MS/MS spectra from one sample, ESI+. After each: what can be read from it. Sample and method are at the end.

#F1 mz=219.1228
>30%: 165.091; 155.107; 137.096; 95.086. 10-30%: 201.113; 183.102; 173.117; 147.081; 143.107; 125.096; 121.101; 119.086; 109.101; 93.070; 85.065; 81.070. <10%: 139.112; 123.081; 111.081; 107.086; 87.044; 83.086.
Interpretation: Main product ions: 165.091 C10H13O2+, 155.107 C9H15O2+, 95.086 C7H11+. Ion formula C10H19O5+; adduct and structure open. RT = 62 s

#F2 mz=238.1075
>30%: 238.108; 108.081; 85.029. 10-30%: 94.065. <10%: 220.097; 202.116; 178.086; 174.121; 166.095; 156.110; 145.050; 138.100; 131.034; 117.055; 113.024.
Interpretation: Fragment formulas: 108.081 C7H10N+, 85.029 C4H5O2+. Ion formula C12H16NO4+; adduct and structure open. RT = 61 s.
Possible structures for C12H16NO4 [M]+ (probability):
  Cc1cc(C)c[n+](C(CCC(=O)O)C(=O)O)c1 (in silico), p=0.11
  something else, p=0.89

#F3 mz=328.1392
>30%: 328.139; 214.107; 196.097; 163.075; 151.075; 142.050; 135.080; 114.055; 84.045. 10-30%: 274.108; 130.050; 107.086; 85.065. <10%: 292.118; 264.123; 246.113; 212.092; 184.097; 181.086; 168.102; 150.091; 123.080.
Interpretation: Assigned ions: 214.107 C10H16NO4+, 142.050 C6H8NO3+, 114.055 C5H8NO2+. Ion formula C15H22NO7+; adduct and structure open. Class: Carboxylic acids and derivatives. RT = 62 s

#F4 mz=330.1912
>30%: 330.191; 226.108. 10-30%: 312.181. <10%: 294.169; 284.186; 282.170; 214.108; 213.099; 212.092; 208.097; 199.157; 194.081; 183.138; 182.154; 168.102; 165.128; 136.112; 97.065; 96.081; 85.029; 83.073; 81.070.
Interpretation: Assigned ions: 312.181 C16H26NO5+, 226.108 C11H16NO4+, 168.102 C9H14NO2+, 96.081 C6H10N+. Likely formula C16H27NO6 ([M+H]+, ion C16H28NO6+). Class: Carboxylic acids and derivatives. RT = 61 s

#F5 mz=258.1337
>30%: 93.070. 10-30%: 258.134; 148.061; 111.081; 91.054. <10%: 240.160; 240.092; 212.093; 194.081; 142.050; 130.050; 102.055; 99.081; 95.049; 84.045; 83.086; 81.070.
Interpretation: Fragments: 148.061 C5H10NO4+, 111.081 C7H11O+, 93.070 C7H9+, 91.054 C7H7+. Ion formula C12H20NO5+; adduct and structure open. Class: Carboxylic acids and derivatives. RT = 63 s

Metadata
MS platform: Q Exactive
Method: Q Exactive
Run type: standard
Material: 7'-COOH-L-NGG
Data set: 220420 PcuspJA EnvMetabOrbi
Accession: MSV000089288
